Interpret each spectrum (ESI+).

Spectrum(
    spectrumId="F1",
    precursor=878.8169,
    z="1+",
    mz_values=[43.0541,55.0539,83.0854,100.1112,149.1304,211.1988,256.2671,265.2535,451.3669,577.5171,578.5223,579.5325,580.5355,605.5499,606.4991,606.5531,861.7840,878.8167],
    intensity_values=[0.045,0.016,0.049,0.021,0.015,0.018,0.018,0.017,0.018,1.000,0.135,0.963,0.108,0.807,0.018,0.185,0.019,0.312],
    annotation=["C3H7+","","C6H11+","","","","","","","C37H69O4+","","C37H71O4+","","C39H73O4+","","","","precursor"]
)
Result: triacylglycerol; TG 52:1; C55H104O6; [M+NH4]+. Sum composition; the individual chains are not resolved.

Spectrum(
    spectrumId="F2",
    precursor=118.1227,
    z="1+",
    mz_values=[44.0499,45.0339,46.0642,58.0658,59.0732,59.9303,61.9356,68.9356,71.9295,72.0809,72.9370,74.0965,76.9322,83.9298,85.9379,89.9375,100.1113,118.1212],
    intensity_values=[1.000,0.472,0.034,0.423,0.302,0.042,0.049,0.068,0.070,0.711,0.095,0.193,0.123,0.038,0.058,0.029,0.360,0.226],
    annotation=["C2H6N+ (C4H10O lost)","C2H5O+ (C4H11N lost)","C2H8N+ (C4H8O lost)","C3H8N+ (C3H8O lost)","","","","","","C4H10N+ (C2H6O lost)","","C4H12N+ (C2H4O lost)","","","","","C6H14N+ (H2O lost)","precursor"]
)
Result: Level 2: N,N-Diethylethanolamine | C6H15NO | [M+H]+ | CCN(CC)CCO.

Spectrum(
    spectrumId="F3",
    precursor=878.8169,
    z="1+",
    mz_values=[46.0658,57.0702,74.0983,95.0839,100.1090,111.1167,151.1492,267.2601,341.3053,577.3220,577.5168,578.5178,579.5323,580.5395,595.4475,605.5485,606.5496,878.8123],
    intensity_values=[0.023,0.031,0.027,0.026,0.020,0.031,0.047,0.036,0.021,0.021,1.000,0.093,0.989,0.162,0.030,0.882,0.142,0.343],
    annotation=["","","","","","","","","","","C37H69O4+","","C37H71O4+","","","C39H73O4+","","precursor"]
)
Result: [M+NH4]+ of TG 52:1, C55H104O6 (rule-based lipid annotation).

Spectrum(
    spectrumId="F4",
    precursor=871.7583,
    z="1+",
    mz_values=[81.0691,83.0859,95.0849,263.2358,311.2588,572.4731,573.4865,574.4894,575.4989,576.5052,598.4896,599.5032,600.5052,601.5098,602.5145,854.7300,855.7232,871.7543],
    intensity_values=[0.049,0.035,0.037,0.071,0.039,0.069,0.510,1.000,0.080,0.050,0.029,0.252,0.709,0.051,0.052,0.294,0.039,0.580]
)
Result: Unknown.

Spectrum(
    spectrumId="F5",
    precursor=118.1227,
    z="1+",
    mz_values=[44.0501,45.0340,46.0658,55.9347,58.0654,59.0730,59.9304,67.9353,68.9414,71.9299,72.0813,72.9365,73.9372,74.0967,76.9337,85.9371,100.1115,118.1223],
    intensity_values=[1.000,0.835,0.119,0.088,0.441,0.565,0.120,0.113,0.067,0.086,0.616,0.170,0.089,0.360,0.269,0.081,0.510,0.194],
    annotation=["C2H6N+ (C4H10O lost)","C2H5O+ (C4H11N lost)","C2H8N+ (C4H8O lost)","","C3H8N+ (C3H8O lost)","","","","","","C4H10N+ (C2H6O lost)","","","C4H12N+ (C2H4O lost)","","","C6H14N+ (H2O lost)","precursor"]
)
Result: Level 3: C6H15NO | [M+H]+ | N,N-Diethylethanolamine or isomer | C(C)N(CC)CCO.

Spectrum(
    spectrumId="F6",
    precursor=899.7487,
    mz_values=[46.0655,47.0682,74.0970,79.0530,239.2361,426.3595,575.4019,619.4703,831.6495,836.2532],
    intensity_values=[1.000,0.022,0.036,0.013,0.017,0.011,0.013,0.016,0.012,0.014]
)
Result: Not annotated.

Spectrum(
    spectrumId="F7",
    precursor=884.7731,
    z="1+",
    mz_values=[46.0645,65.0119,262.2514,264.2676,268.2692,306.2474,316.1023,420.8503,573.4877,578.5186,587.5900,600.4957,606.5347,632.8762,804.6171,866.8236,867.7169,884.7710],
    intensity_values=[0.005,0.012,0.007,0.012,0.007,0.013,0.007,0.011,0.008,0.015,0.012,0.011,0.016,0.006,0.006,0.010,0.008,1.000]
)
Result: Unassigned.

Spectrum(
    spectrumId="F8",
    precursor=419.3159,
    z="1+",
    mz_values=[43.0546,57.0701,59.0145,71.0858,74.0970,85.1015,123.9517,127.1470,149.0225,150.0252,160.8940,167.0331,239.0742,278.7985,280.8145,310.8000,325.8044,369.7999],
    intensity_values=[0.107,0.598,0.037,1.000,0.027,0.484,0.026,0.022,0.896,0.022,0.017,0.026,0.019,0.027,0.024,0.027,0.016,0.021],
    annotation=["C3H7+","C4H9+","","C5H11+","","C6H13+","","C9H19+","C8H5O3+","","","C8H7O4+","","","","","",""]
)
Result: C26H42O4, seen as [M+H]+. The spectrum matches Bis(3,5,5-trimethylhexyl) phthalate, CC(CCOC(=O)c1ccccc1C(=O)OCCC(C)CC(C)(C)C)CC(C)(C)C (MSI level 2). Stereochemistry is not determined.

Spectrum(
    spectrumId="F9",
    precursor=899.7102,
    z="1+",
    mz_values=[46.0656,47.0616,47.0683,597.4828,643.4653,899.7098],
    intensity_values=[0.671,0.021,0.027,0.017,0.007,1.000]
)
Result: No confident match or formula.

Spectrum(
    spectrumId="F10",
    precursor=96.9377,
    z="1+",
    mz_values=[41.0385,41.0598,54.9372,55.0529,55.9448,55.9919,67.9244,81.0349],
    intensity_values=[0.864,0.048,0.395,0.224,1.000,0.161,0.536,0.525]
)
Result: Not annotated.

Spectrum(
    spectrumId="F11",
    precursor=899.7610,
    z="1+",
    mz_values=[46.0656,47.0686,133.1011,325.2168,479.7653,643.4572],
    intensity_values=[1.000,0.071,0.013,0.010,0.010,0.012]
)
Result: No annotation.

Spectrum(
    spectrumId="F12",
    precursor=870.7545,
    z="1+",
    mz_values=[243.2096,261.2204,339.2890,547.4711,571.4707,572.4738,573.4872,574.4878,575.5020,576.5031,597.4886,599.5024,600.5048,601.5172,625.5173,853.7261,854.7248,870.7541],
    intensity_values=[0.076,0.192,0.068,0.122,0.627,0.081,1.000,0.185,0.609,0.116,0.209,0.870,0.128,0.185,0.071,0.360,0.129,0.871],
    annotation=["C18H27+","C18H29O+","C21H39O3+","C35H63O4+","C37H63O4+","","C37H65O4+","","C37H67O4+","","C39H65O4+","C39H67O4+","","C39H69O4+","C41H69O4+","C55H97O6+ (NH3 lost)","C54H96NO6+ (CH4 lost)","precursor"]
)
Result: [M+NH4]+ of TG 52:5, C55H96O6 (rule-based lipid annotation).

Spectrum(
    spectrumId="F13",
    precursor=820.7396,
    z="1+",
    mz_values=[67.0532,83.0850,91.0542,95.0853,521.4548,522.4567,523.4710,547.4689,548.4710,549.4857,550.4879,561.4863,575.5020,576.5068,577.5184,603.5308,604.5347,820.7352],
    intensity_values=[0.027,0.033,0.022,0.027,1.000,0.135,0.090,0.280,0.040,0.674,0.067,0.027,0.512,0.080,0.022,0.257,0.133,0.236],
    annotation=["","","","","C33H61O4+","","C33H63O4+","","","C35H65O4+","","","C37H67O4+","","","","","precursor"]
)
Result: [M+NH4]+ of TG 48:2, C51H94O6 (rule-based lipid annotation).

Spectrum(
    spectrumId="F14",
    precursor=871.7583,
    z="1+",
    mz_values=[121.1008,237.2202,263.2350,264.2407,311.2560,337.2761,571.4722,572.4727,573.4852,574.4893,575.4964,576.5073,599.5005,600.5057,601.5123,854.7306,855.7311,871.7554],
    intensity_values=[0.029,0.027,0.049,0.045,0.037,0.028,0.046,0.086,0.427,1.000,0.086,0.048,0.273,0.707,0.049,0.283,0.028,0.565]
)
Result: Not annotated.

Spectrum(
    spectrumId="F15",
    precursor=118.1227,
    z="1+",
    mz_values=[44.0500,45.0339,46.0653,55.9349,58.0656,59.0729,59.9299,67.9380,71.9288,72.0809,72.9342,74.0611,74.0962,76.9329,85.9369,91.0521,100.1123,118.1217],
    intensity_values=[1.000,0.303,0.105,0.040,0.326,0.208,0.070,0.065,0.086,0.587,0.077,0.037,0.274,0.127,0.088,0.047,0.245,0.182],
    annotation=["C2H6N+ (C4H10O lost)","C2H5O+ (C4H11N lost)","C2H8N+ (C4H8O lost)","","C3H8N+ (C3H8O lost)","","","","","C4H10N+ (C2H6O lost)","","","C4H12N+ (C2H4O lost)","","","","C6H14N+ (H2O lost)","precursor"]
)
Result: Level 3: C6H15NO | [M+H]+ | N,N-Diethylethanolamine or isomer | CCN(CC)CCO.

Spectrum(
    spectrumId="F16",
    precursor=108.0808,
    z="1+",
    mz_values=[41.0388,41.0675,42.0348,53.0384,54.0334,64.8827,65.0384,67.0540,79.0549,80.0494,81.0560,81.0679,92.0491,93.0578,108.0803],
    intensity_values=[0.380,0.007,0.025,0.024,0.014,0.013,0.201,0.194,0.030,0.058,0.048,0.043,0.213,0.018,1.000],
    annotation=["C3H5+ (C4H5N lost)","","C2H4N+ (C5H6 lost)","","","","C5H5+ (C2H5N lost)","C5H7+ (C2H3N lost)","C6H7+ (CH3N lost)","C5H6N+ (C2H4 lost)","","","C6H6N+ (CH4 lost)","","precursor"]
)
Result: Level 3: C7H9N | [M+H]+ | 2,6-Dimethylpyridine or isomer | Cc1cccc(C)n1.

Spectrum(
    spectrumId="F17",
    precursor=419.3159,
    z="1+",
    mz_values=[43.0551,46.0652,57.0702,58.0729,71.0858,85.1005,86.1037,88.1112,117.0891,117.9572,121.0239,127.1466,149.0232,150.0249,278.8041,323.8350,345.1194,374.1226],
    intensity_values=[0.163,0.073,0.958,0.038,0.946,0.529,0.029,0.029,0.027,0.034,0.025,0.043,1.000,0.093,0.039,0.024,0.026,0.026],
    annotation=["C3H7+","","C4H9+","","C5H11+","C6H13+","","","","","","","C8H5O3+","","","","",""]
)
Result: Putatively Bis(3,5,5-trimethylhexyl) phthalate (C26H42O4, [M+H]+): CC(CCOC(=O)c1ccccc1C(=O)OCCC(C)CC(C)(C)C)CC(C)(C)C Ambiguous: Diisononyl phthalate (CC(C)CCCCCCOC(=O)c1ccccc1C(=O)OCCCCCCC(C)C) fits too.

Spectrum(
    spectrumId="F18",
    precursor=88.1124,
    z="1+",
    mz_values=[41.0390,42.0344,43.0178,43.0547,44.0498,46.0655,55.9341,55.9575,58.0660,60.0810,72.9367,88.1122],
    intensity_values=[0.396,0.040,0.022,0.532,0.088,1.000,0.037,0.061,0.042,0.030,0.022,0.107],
    annotation=["C3H5+ (C2H9N lost)","","","C3H7+ (C2H7N lost)","C2H6N+ (C3H8 lost)","C2H8N+ (C3H6 lost)","","","C3H8N+ (C2H6 lost)","","","precursor"]
)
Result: Best ion formula, uncertain: C5H14N+. Class: Organonitrogen compounds. Confidence 0.89.

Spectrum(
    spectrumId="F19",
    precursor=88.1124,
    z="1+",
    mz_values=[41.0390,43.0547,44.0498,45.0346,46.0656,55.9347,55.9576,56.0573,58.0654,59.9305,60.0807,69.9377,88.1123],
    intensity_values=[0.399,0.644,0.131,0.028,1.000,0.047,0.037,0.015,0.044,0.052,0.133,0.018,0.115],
    annotation=["C3H5+ (C2H9N lost)","C3H7+ (C2H7N lost)","C2H6N+ (C3H8 lost)","","C2H8N+ (C3H6 lost)","","","","C3H8N+ (C2H6 lost)","","C3H10N+ (C2H4 lost)","","precursor"]
)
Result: Best ion formula, uncertain: C5H14N+. Class: Organonitrogen compounds. Confidence 0.89.

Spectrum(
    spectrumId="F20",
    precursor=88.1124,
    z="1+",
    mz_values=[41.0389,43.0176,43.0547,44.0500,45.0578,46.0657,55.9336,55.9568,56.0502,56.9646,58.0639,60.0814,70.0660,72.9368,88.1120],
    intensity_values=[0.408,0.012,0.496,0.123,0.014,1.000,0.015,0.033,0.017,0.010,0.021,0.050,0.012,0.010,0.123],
    annotation=["C3H5+ (C2H9N lost)","","C3H7+ (C2H7N lost)","C2H6N+ (C3H8 lost)","","C2H8N+ (C3H6 lost)","","","","","","C3H10N+ (C2H4 lost)","","","precursor"]
)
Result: Best ion formula, uncertain: C5H14N+. Confidence 0.89.

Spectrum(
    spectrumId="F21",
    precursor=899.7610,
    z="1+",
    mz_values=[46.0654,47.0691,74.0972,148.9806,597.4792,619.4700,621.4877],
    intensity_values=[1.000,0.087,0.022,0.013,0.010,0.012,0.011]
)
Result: Unassigned.

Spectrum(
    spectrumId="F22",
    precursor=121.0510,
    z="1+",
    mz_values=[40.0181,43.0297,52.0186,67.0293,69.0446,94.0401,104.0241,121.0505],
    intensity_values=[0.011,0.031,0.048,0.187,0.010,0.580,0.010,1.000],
    annotation=["C2H2N+ (C3H3N3 lost)","","C3H2N+ (C2H3N3 lost)","C3H3N2+ (C2H2N2 lost)","","C4H4N3+ (HCN lost)","","precursor"]
)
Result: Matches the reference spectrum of Purine. Formula C5H4N4, ion [M+H]+, structure n1cncc2nc[nH]c12.

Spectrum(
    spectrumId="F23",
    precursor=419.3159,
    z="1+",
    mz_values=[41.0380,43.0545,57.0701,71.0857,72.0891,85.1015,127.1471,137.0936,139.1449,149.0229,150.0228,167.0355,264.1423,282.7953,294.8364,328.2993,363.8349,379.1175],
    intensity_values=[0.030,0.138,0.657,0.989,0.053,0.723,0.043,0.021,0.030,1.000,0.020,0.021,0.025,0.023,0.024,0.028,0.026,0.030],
    annotation=["","C3H7+","C4H9+","C5H11+","","C6H13+","C9H19+","","","C8H5O3+","","","","","","","",""]
)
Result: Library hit: Bis(3,5,5-trimethylhexyl) phthalate; C26H42O4; [M+H]+; O(CCC(C)CC(C)(C)C)C(=O)c1ccccc1C(=O)OCCC(C)CC(C)(C)C. Regioisomers cannot be ruled out by MS2.

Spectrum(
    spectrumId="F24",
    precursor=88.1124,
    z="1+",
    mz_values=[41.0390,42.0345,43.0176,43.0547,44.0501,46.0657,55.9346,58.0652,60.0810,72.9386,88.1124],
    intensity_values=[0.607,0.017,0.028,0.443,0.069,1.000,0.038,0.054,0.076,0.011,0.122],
    annotation=["C3H5+ (C2H9N lost)","","","C3H7+ (C2H7N lost)","C2H6N+ (C3H8 lost)","C2H8N+ (C3H6 lost)","","C3H8N+ (C2H6 lost)","C3H10N+ (C2H4 lost)","","precursor"]
)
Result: Best ion formula, uncertain: C5H14N+. Confidence 0.89.

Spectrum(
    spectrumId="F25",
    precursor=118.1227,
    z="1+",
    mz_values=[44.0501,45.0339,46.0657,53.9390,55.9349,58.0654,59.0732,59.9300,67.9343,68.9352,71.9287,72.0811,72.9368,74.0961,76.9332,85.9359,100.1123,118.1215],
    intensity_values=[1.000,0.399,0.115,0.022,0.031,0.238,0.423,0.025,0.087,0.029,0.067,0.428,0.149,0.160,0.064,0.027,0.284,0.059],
    annotation=["C2H6N+ (C4H10O lost)","C2H5O+ (C4H11N lost)","C2H8N+ (C4H8O lost)","","","C3H8N+ (C3H8O lost)","","","","","","C4H10N+ (C2H6O lost)","","C4H12N+ (C2H4O lost)","","","C6H14N+ (H2O lost)","precursor"]
)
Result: Level 3: C6H15NO | [M+H]+ | N,N-Diethylethanolamine or isomer | CCN(CC)CCO.

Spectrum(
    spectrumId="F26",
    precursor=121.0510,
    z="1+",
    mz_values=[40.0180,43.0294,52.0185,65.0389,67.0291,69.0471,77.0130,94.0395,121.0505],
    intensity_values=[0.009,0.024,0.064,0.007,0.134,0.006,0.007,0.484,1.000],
    annotation=["C2H2N+ (C3H3N3 lost)","","C3H2N+ (C2H3N3 lost)","","C3H3N2+ (C2H2N2 lost)","","C4HN2+ (CH4N2 lost)","C4H4N3+ (HCN lost)","precursor"]
)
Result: [M+H]+, C5H4N4, c1ncc2nc[nH]c2n1, Purine [level 2].

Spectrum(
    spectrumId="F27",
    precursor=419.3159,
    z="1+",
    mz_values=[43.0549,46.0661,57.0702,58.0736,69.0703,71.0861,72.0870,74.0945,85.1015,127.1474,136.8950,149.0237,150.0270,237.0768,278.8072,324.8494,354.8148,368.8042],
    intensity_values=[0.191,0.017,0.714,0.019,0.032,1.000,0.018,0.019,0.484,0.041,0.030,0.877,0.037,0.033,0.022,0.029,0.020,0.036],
    annotation=["C3H7+","","C4H9+","","","C5H11+","","","C6H13+","C9H19+","","C8H5O3+","","","","","",""]
)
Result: Neutral formula C26H42O4 ([M+H]+); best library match Bis(3,5,5-trimethylhexyl) phthalate, SMILES CC(CCOC(=O)c1ccccc1C(=O)OCCC(C)CC(C)(C)C)CC(C)(C)C. The isomer Maxacalcitol (C=C1C(=CC=C2CCCC3(C)C2CCC3C(C)OCCC(C)(C)O)CC(O)CC1O) fits about as well.

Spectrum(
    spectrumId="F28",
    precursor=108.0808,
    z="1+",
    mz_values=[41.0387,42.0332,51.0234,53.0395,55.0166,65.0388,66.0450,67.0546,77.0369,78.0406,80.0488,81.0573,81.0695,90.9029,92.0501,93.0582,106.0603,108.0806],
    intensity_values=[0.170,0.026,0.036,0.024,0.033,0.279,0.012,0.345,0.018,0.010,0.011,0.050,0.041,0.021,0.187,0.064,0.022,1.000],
    annotation=["C3H5+ (C4H5N lost)","C2H4N+ (C5H6 lost)","","","","C5H5+ (C2H5N lost)","","C5H7+ (C2H3N lost)","","","C5H6N+ (C2H4 lost)","","","","C6H6N+ (CH4 lost)","C6H7N+•","","precursor"]
)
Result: Neutral formula C7H9N ([M+H]+); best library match 2,6-Dimethylpyridine, SMILES c1(C)cccc(C)n1.

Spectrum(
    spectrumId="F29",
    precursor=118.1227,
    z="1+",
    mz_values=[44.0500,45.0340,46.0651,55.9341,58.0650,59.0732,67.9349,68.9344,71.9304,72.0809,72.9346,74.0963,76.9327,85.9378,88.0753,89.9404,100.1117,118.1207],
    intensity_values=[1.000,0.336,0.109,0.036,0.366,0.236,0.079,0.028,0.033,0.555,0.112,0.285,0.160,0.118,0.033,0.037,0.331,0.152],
    annotation=["C2H6N+ (C4H10O lost)","C2H5O+ (C4H11N lost)","C2H8N+ (C4H8O lost)","","C3H8N+ (C3H8O lost)","","","","","C4H10N+ (C2H6O lost)","","C4H12N+ (C2H4O lost)","","","","","C6H14N+ (H2O lost)",""]
)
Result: Neutral formula C6H15NO ([M+H]+); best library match N,N-Diethylethanolamine, SMILES CCN(CC)CCO.

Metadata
Source: Homo sapiens
Instrument: 6545 Q-TOF LC/MS
Study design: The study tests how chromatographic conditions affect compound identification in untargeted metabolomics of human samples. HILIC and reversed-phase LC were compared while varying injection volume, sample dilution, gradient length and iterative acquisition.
Run details: dose: 15 uL injection
Project: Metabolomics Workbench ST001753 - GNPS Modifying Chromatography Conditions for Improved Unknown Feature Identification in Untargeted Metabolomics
